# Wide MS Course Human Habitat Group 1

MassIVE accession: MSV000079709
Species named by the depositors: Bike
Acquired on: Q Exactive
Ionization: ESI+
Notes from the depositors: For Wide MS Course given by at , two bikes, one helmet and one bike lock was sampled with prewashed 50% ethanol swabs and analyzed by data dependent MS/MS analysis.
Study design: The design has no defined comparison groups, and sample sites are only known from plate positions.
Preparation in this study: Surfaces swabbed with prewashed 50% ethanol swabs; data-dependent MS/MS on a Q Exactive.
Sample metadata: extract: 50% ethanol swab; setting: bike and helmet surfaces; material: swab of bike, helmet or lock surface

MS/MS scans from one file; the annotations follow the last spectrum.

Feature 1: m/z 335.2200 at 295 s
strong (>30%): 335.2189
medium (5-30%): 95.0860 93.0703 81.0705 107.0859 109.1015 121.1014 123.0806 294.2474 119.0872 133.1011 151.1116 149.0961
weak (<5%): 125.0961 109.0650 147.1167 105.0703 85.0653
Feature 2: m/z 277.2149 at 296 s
strong (>30%): 95.0859 [C7H11+] 93.0703 [C7H9+] 81.0704 [C6H9+] 107.0858 [C8H11+] 121.1013 109.1014 [C8H13+] 181.1220 135.1168 [C10H15+] 105.0703 [C8H9+] 119.0857 [C9H11+] 147.1168 [C11H15+] 149.1324 [C11H17+] 133.1011 79.0548 [C6H7+] 91.0547 [C7H7+] 99.0808 [C6H11O+] 151.1118 [C10H15O+]
medium (5-30%): 145.1010 [C11H13+]
Feature 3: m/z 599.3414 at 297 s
strong (>30%): 227.1274 [C12H19O4+] 125.0962 101.0601 [C5H9O2+] 189.1120 [C9H17O4+] 97.1016 [C7H13+] 107.0858 [C8H11+] 109.1015 [C8H13+]
medium (5-30%): 95.0860 [C7H11+] 599.3500 213.1152 163.1115 [C11H15O+] 83.0861 [C6H11+] 93.0703 [C7H9+] 149.0960 81.0704 [C6H9+] 119.0857 [C9H11+] 123.0806 355.2107 [C19H31O6+]
Feature 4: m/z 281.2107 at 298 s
strong (>30%): 281.2105 [C17H29O3+ (precursor)] 263.2001 [C17H27O2+] 95.0859 [C7H11+] 81.0704 [C6H9+] 109.1014 [C8H13+] 99.0808 [C6H11O+] 151.1116 [C10H15O+] 93.0703 [C7H9+] 83.0860 [C6H11+] 107.0858 [C8H11+]
medium (5-30%): 97.1016 [C7H13+] 137.0961 [C9H13O+] 121.1013 99.0445 [C5H7O2+] 135.1167 [C10H15+] 133.1028 123.0805 147.1186
Feature 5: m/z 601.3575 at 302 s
strong (>30%): 227.1275 [C12H19O4+] 125.0962 189.1120 [C9H17O4+] 97.1016 [C7H13+] 107.0858 [C8H11+] 123.0806 109.1014 [C8H13+]
medium (5-30%): 397.2275 133.1012 81.0704 [C6H9+] 95.0859 [C7H11+] 567.3132 153.0909 83.0861 [C6H11+] 151.1117 [C10H15O+] 93.0704 [C7H9+] 413.2222 253.1428 [C14H21O4+]
Feature 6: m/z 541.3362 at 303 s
strong (>30%): 125.0961 189.1119 [C9H17O4+] 109.1014 [C8H13+] 97.1015 [C7H13+] 227.1274 [C12H19O4+] 369.2266 [C20H33O6+] 399.2372 [C21H35O7+] 541.3371 [C29H49O9+ (precursor)]
medium (5-30%): 107.0858 [C8H11+] 353.2318 [C20H33O5+] 173.1173 [C9H17O3+] 83.0860 [C6H11+] 153.0909 81.0704 [C6H9+] 171.1014 [C9H15O3+] 95.0859 [C7H11+] 143.1065 [C8H15O2+] 370.2301
Feature 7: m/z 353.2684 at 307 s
strong (>30%): 95.0860 [C7H11+] 81.0705 [C6H9+] 261.2211 [C18H29O+] 109.1015 [C8H13+] 121.1013 93.0703 [C7H9+] 107.0858 [C8H11+] 135.1168 [C10H15+] 149.1324 [C11H17+] 243.2106 [C18H27+] 119.0872 133.1013
medium (5-30%): 79.0548 [C6H7+] 99.0808 [C6H11O+] 123.1170 [C9H15+] 147.1169 [C11H15+] 163.1480 [C12H19+] 105.0702 [C8H9+]
Feature 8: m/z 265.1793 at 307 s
strong (>30%): 265.1795 [C16H25O3+ (precursor)] 147.0803 [C10H11O+] 195.1015 [C11H15O3+] 165.0909 [C10H13O2+]
medium (5-30%): 95.0860 [C7H11+] 99.0808 [C6H11O+] 247.1688 [C16H23O2+] 119.0857 [C9H11+] 125.0234 [C6H5O3+] 81.0704 [C6H9+] 107.0858 [C8H11+] 123.0442 [C7H7O2+] 135.0804 209.1170 [C12H17O3+] 83.0860 [C6H11+] 93.0703 [C7H9+] 149.0960 121.1013
Feature 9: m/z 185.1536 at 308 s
strong (>30%): 157.1223 [C9H17O2+] 139.1117 [C9H15O+] 185.1535 [C11H21O2+ (precursor)] 97.1016 [C7H13+] 121.1013 93.0703 [C7H9+] 83.0497 [C5H7O+] 81.0705 [C6H9+] 97.0652 [C6H9O+]
medium (5-30%): 95.0860 [C7H11+] 79.0548 [C6H7+] 99.0808 [C6H11O+] 158.1256 140.1150 111.1172 [C8H15+] 123.1170 [C9H15+] 83.0860 [C6H11+] 101.0601 [C5H9O2+]
Feature 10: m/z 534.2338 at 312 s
strong (>30%): 149.0596 [C9H9O2+]
medium (5-30%): 193.0858 [C11H13O3+] 105.0338 [C7H5O+] 150.0629
weak (<5%): 113.0599 [C6H9O2+] 351.1433 307.1168 347.2185 194.0892 125.0961 95.0860
Feature 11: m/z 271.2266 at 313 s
strong (>30%): 95.0859 [C7H11+] 81.0704 [C6H9+] 217.1949 [C16H25+] 109.1014 [C8H13+] 83.0860 [C6H11+] 97.1015 [C7H13+] 235.2054 [C16H27O+] 133.1012 121.1013 135.1168 [C10H15+]
medium (5-30%): 147.1166 [C11H15+] 123.1169 [C9H15+] 161.1323 119.0856 [C9H11+] 111.1170 [C8H15+] 93.0703 [C7H9+] 271.2278 [C16H31O3+ (precursor)] 107.0859 [C8H11+]
Feature 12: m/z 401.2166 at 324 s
strong (>30%): 187.0236 [C7H7O6+] 141.0181 [C6H5O4+] 169.0130 [C7H5O5+] 159.0287 [C6H7O5+] 215.0183 [C8H7O7+]
medium (5-30%): 123.0078 95.0860 [C7H11+] 188.0270 81.0705 [C6H9+] 109.1015 [C8H13+] 243.0856 [C11H15O6+] 271.0810 [C12H15O7+] 142.0215 225.0789 125.0962 93.0704 [C7H9+] 83.0861 [C6H11+] 107.0859 [C8H11+]
Feature 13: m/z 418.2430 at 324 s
strong (>30%): 187.0236 [C7H7O6+] 141.0181 [C6H5O4+] 215.0184 [C8H7O7+] 169.0130 [C7H5O5+] 159.0287 [C6H7O5+] 271.0809
medium (5-30%): 123.0078 243.0859 [C11H15O6+] 299.1487 [C15H23O6+] 89.0602 [C4H9O2+] 95.0860 [C7H11+] 188.0270 225.0756 [C11H13O5+] 109.1015 [C8H13+] 272.0840 216.0221 81.0704 [C6H9+] 133.0860
Feature 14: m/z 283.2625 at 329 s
strong (>30%): 83.0860 [C6H11+] 97.1015 [C7H13+] 95.0859 [C7H11+] 135.1167 [C10H15+] 81.0704 [C6H9+] 121.1013 247.2416 [C18H31+] 149.1323 [C11H17+] 85.1017 [C6H13+] 107.0858 [C8H11+] 109.1014 [C8H13+] 163.1479 93.0703 [C7H9+] 265.2521 [C18H33O+] 97.0651 [C6H9O+] 139.1116 [C9H15O+] 125.0961 111.0807 [C7H11O+]
Feature 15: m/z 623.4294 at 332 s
strong (>30%): 623.4307 [C39H59O6+ (precursor)]
medium (5-30%): 605.4197 [C39H57O5+] 95.0859 [C7H11+] 107.0858 [C8H11+] 435.3255 [C30H43O2+] 109.1014 [C8H13+] 119.0857 [C9H11+] 105.0702 [C8H9+] 606.4229 121.1013 81.0704 [C6H9+] 417.3146 [C30H41O+] 133.1011 229.1584 [C16H21O+] 175.1479 [C13H19+] 137.1324 [C10H17+] 147.1167 [C11H15+] 203.1793 [C15H23+]
Feature 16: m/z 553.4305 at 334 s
strong (>30%): 89.0602 [C4H9O2+] 133.0859
medium (5-30%): 85.1017 [C6H13+] 177.1120 [C8H17O4+] 117.0912 [C6H13O2+] 87.0446 [C4H7O2+]
weak (<5%): 134.0892 90.0634 99.1172 327.2010 97.1016 183.2106 509.4047 113.1327 111.1170 83.0861 221.1381
Feature 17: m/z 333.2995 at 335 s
strong (>30%): 89.0602 151.0964 [C6H15O4+] 85.1017 [C6H13+]
medium (5-30%): 133.0859 107.0705 [C4H11O3+] 90.0635
weak (<5%): 152.0998 99.1172 86.1049 149.0596 113.1326
Feature 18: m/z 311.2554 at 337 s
strong (>30%): 311.2555 [C17H36NaO3+ (precursor)]
medium (5-30%): 95.0859 [C7H11+] 81.0704 [C6H9+] 109.1015 [C8H13+] 83.0860 [C6H11+] 97.1015 [C7H13+] 293.2519 121.1013 91.0547 135.1185 107.0858 [C8H11+] 93.0704 [C7H9+] 149.1326 [C11H17+] 123.1184 125.0961 99.0807 [C6H11O+] 97.0652 [C6H9O+]
weak (<5%): 85.1026
Feature 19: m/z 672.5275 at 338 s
strong (>30%): 89.0602 [C4H9O2+] 133.0859
medium (5-30%): 85.1017 [C6H13+] 177.1121 [C8H17O4+] 95.0859 [C7H11+] 87.0445 [C4H7O2+] 117.0912 [C6H13O2+] 109.1013 [C8H13+] 125.0962 81.0704 [C6H9+] 97.1015 [C7H13+] 107.0858 [C8H11+] 83.0861 [C6H11+] 93.0703 [C7H9+] 227.1264 189.1122 [C9H17O4+] 447.3466
weak (<5%): 121.1012
Feature 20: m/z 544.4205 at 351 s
strong (>30%): 227.1274 [C12H19O4+] 245.1380 [C12H21O5+] 97.1016 [C7H13+] 125.0963 339.2890 [C21H39O3+] 509.3836 [C30H53O6+] 81.0704 [C6H9+] 95.0859 [C7H11+] 207.1014 [C12H15O3+] 109.1015 [C8H13+] 189.1119 [C9H17O4+] 107.0860 [C8H11+] 109.0650 [C7H9O+] 95.0496 [C6H7O+]
medium (5-30%): 83.0861 [C6H11+] 85.0773 97.0654 [C6H9O+] 121.1015

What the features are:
1 (335.2200): Unassigned.
2 (277.2149): Level 3: C18H28O2 | [M+H]+ | FA 18:4 or isomer. Class: fatty acid.
3 (599.3414): Precursor ion composition C31H51O11+; no structure assigned.
4 (281.2107): Likely formula C17H28O3 ([M+H]+, ion C17H29O3+).
5 (601.3575): Composition C31H53O11+; not identified further. Another ion of the same compound would help confirm this.
6 (541.3362): Precursor ion composition C29H49O9+; no structure assigned.
7 (353.2684): Likely formula C21H36O4 ([M+H]+, ion C21H37O4+).
8 (265.1793): Composition C16H25O3+; not identified further. Estimated probability 1.00.
9 (185.1536): Composition C11H21O2+; not identified further. Estimated probability 0.99.
10 (534.2338): Likely formula C27H32O10 ([M+NH4]+, ion C27H36NO10+).
Chance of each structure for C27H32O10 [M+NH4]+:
O=C(CCCC(=O)OCCOCCOC(=O)c1ccccc1)OCCOCCOC(=O)c1ccccc1 (in silico): 0.17
CC(CC(=O)OCCOCCOC(=O)c1ccccc1)C(=O)OCCOCCOC(=O)c1ccccc1 (in silico): 0.03
other: 0.80
11 (271.2266): Likely formula C16H30O3 ([M+H]+, ion C16H31O3+). Estimated probability 0.93.
12 (401.2166): Likely formula C20H32O8 ([M+H]+, ion C20H33O8+). Class: Carboxylic acids and derivatives.
13 (418.2430): Likely formula C20H32O8 ([M+NH4]+, ion C20H36NO8+). Class: Carboxylic acids and derivatives. Estimated probability 0.96.
14 (283.2625): Composition C18H35O2+; not identified further. Estimated probability 1.00.
15 (623.4294): Composition C39H59O6+; not identified further.
16 (553.4305): Likely formula C29H60O9 ([M+H]+, ion C29H61O9+).
Chance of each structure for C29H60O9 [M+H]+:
CCCCCCCCCCCCCOCCOCCOCCOCCOCCOCCOCCOCCO: 0.36
CC(C)CCCCCCCCCCOCCOCCOCCOCCOCCOCCOCCOCCO: 0.05
other: 0.59
17 (333.2995): Composition C19H41O4+; not identified further. Class: Organooxygen compounds. Estimated probability 1.00.
18 (311.2554): Likely formula C17H36O3 ([M+Na]+, ion C17H36NaO3+). Another ion of the same compound would help confirm this.
19 (672.5275): Likely formula C34H70O11 ([M+NH4]+, ion C34H74NO11+). Class: Organooxygen compounds.
Chance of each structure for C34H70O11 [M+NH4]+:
CCCCCCCCCCCCCCOCCOCCOCCOCCOCCOCCOCCOCCOCCOCCO: 0.50
other: 0.50
20 (544.4205): Composition C30H58NO7+; not identified further. Class: Glycerolipids.
